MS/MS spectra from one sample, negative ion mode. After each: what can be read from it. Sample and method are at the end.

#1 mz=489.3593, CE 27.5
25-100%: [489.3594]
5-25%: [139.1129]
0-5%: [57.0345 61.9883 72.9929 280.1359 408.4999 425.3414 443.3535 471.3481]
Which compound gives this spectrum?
Ion formula C30H49O5-; adduct and structure open.
Peak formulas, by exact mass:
57.0345 = C3H5O-
72.9929 = C2HO3-
139.1129 = C9H15O-
443.3535 = C29H47O3- (loss of CH2O2)
471.3481 = C30H47O4- (loss of H2O)
489.3594 = C30H49O5- (precursor)

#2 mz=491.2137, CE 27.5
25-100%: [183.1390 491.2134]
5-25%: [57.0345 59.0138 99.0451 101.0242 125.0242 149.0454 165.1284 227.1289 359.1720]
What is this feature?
Ion formula C22H35O12-; adduct and structure open.
Peak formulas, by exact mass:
57.0345 = C3H5O-
59.0138 = C2H3O2-
99.0451 = C5H7O2-
101.0242 = C4H5O3-
125.0242 = C6H5O3-
149.0454 = C5H9O5-
165.1284 = C11H17O-
183.1390 = C11H19O2-
227.1289 = C12H19O4-
359.1720 = C17H27O8- (loss of C5H8O4)
491.2134 = C22H35O12- (precursor)

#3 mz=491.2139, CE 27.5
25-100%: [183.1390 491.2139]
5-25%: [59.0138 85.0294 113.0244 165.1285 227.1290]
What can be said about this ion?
Ion formula C22H35O12-; adduct and structure open.
Peak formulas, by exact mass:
59.0138 = C2H3O2-
85.0294 = C4H5O2-
113.0244 = C5H5O3-
165.1285 = C11H17O-
183.1390 = C11H19O2-
227.1290 = C12H19O4-
491.2139 = C22H35O12- (precursor)

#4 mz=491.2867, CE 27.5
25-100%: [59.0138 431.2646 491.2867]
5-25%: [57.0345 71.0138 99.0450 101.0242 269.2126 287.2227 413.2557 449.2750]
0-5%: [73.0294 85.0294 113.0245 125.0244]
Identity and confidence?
Ion formula C24H43O10-; adduct and structure open.
Peak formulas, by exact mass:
57.0345 = C3H5O-
59.0138 = C2H3O2-
71.0138 = C3H3O2-
73.0294 = C3H5O2-
85.0294 = C4H5O2-
99.0450 = C5H7O2-
101.0242 = C4H5O3-
113.0245 = C5H5O3-
125.0244 = C6H5O3-
269.2126 = C16H29O3-
287.2227 = C16H31O4-
413.2557 = C22H37O7- (loss of C2H6O3)
431.2646 = C22H39O8- (loss of C2H4O2)
449.2750 = C22H41O9- (loss of C2H2O)
491.2867 = C24H43O10- (precursor)

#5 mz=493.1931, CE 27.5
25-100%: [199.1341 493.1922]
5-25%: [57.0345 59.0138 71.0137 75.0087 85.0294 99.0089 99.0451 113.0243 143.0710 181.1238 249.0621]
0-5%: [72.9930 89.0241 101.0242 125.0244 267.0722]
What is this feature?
Likely formula C21H34O13 ([M-H]-, ion C21H33O13-).
Peak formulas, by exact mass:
57.0345 = C3H5O-
59.0138 = C2H3O2-
71.0137 = C3H3O2-
72.9930 = C2HO3-
75.0087 = C2H3O3-
85.0294 = C4H5O2-
89.0241 = C3H5O3-
99.0089 = C4H3O3-
99.0451 = C5H7O2-
101.0242 = C4H5O3-
113.0243 = C5H5O3-
125.0244 = C6H5O3-
143.0710 = C7H11O3-
181.1238 = C11H17O2-
199.1341 = C11H19O3-
249.0621 = C9H13O8-
267.0722 = C9H15O9-
493.1922 = C21H33O13- (precursor)

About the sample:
Study organism: Astragalus membranaceus
Instrument: Q Exactive
Dataset: Reference metabolome of Astragalus membranaceus, several tissues, redundant spectra removed
